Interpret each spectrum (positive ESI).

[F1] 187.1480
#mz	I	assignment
187.1484	0.24	C14H19+ precursor
172.1249	0.14	C13H16+•
159.1170	1.00	C12H15+ (loss of C2H4)
158.1091	0.40	C12H14+•
157.1015	0.16	C12H13+ (loss of C2H6)
145.1013	0.79	C11H13+ (loss of C3H6)
144.0936	0.16	C11H12+•
143.0858	0.33	C11H11+ (loss of C3H8)
131.0858	0.31	C10H11+ (loss of C4H8)
130.0776	0.08
119.9755	0.13
119.0857	0.11	C9H11+ (loss of C5H8)
118.9677	0.31
117.0701	0.23	C9H9+ (loss of C5H10)
105.0703	0.15	C8H9+ (loss of C6H10)
90.9480	0.07
88.0218	0.06
55.9351	0.19
ID: The ion is C14H19+. Observed at 9.8 min.

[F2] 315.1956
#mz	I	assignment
227.1432	0.04	C16H19O+ (loss of C4H8O2)
213.1275	0.16	C15H17O+
209.1329	0.06	C16H17+
199.1120	0.15	C14H15O+
187.1119	1.00	C13H15O+
173.0970	0.04	C12H13O+
171.1170	0.03	C13H15+
171.0806	0.16	C12H11O+
159.1172	0.02	C12H15+
157.0649	0.11	C11H9O+
147.1170	0.02	C11H15+
147.0807	0.10	C10H11O+
145.0649	0.10	C10H9O+
143.0859	0.03	C11H11+
131.0857	0.08	C10H11+
129.0703	0.04	C10H9+
117.0703	0.04	C9H9+
107.0859	0.02	C8H11+
ID: C20H26O3, seen as [M+H]+. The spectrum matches 1,4a-dimethyl-9-oxo-7-propan-2-yl-3,4,10,10a-tetrahydro-2H-phenanthrene-1-carboxylic acid, CC(C)c1ccc2c(c1)C(=O)CC1C(C)(C(=O)O)CCCC21C (MSI level 2). Belongs to Prenol lipids. Observed at 9.8 min.

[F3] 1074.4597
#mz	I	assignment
303.3303	0.05
232.9767	1.00	C9H7Cl2O3+
214.9658	0.04
199.1478	0.06	C15H19+
198.0076	0.12	C9H7ClO3+•
184.1244	0.05
171.1167	0.06	C13H15+
147.1171	0.10	C11H15+
145.1014	0.04	C11H13+
125.0599	0.26	C7H9O2+
119.0857	0.11	C9H11+
111.0808	0.04	C7H11O+
109.0653	0.06	C7H9O+
107.0859	0.23	C8H11+
105.0703	0.08	C8H9+
91.0548	0.05	C7H7+
83.0497	0.13	C5H7O+
75.0446	0.05	C3H7O2+
ID: [M+NH4]+ of C52H74Cl2O18. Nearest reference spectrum Fidaxomicin, C1(OC2OC(C)(C)C(OC(=O)C(C)C)C(O)C2O)C(C)=CC(C)=CCC(C(C)O)OC(=O)C(COC2OC(C)C(OC(=O)c3c(O)c(Cl)c(O)c(Cl)c3CC)C(O)C2OC)=CC=CCC(O)C(C)=CC1CC; the fit is partial, so an isomer is as likely. Class: Macrolides and analogues. Observed at 9.8 min.

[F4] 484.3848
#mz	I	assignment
460.3311	0.02
391.2342	0.02
303.3140	0.04
216.9119	0.06
216.8862	0.10
133.0860	0.03
89.0602	1.00	C4H9O2+
87.0446	0.05	C4H7O2+
85.1018	0.29	C6H13+
83.0858	0.05	C6H11+
74.0970	0.21
73.0652	0.10	C4H9O+
71.0862	0.36	C5H11+
57.0706	0.57	C4H9+
55.0549	0.04
ID: The ion is C24H54NO8+. Class: Organooxygen compounds. Observed at 9.9 min.

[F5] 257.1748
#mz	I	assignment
217.8245	0.03
155.1067	0.22	C9H15O2+
137.0963	0.06	C9H13O+
113.0599	0.03
109.1015	1.00	C8H13+
101.0602	0.05	C5H9O2+
99.0445	0.05	C5H7O2+
95.0861	0.04	C7H11+
95.0497	0.07	C6H7O+
83.0860	0.03
81.0705	0.14	C6H9+
71.0498	0.09	C4H7O+
69.0706	0.33	C5H9+
67.0549	0.56	C5H7+
59.0498	0.07	C3H7O+
57.0706	0.13	C4H9+
57.0344	0.03
55.0550	0.15	C4H7+
ID: Likely formula C14H24O4 ([M+H]+, ion C14H25O4+). Observed at 9.9 min.

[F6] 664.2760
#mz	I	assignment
272.0552	0.23	C14H10NO5+
163.1120	0.20	C11H15O+
151.0755	0.27	C9H11O2+
145.1013	0.17	C11H13+
135.0804	0.15	C9H11O+
123.0807	0.55	C8H11O+
121.0650	0.11	C8H9O+
119.0859	0.17	C9H11+
109.0652	0.34	C7H9O+
107.0859	0.44	C8H11+
105.0703	0.28	C8H9+
95.0860	1.00	C7H11+
95.0496	0.18	C6H7O+
93.0704	0.27	C7H9+
91.0547	0.18	C7H7+
81.0707	0.12	C6H9+
79.0546	0.12	C6H7+
67.0549	0.23	C5H7+
ID: The ion is C36H42NO11+. Observed at 9.9 min.

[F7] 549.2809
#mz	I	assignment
303.3141	0.03
219.0767	0.09	C11H11N2O3+
216.9716	0.10
183.1378	0.03	C11H19O2+
182.0440	0.02
164.0338	0.14	C8H6NO3+
154.0501	0.12	C7H8NO3+
146.0235	0.04
137.1323	0.05	C10H17+
136.0394	1.00	C7H6NO2+
126.0552	0.03
108.0442	0.02
95.0860	0.16	C7H11+
81.0704	0.16	C6H9+
71.0855	0.02
69.0703	0.03
57.0705	0.04
55.0549	0.02
ID: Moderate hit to Antimycin A, CCCCCCC1C(=O)OC(C)C(NC(=O)c2cccc(NC=O)c2O)C(=O)OC(C)C1OC(=O)CC(C)C; C28H40N2O9 as [M+H]+. The formula is firmer than the structure. (Organic acids and derivatives > Carboxylic acids and derivatives). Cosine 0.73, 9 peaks. Observed at 10.0 min.

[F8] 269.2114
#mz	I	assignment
131.0857	0.05	C10H11+
125.0601	0.05	C7H9O2+
121.1016	0.13	C9H13+
109.1014	0.07	C8H13+
107.0861	0.15	C8H11+
97.0650	0.15	C6H9O+
95.0861	0.61	C7H11+
95.0495	0.06	C6H7O+
93.0704	0.30	C7H9+
85.1018	0.46	C6H13+
83.0861	0.07	C6H11+
81.0706	0.51	C6H9+
79.0549	0.45	C6H7+
71.0862	1.00	C5H11+
69.0705	0.30	C5H9+
67.0550	0.32	C5H7+
57.0706	0.84	C4H9+
55.0549	0.17	C4H7+
ID: The ion is C16H29O3+. Observed at 10.1 min.

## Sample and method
Instrument: Q Exactive HF
Preparation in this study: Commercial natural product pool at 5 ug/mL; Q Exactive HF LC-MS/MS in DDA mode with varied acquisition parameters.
Material: commercial natural products pool
Method: DDA, NCE 50
Dose: 5 ug/mL
Dataset: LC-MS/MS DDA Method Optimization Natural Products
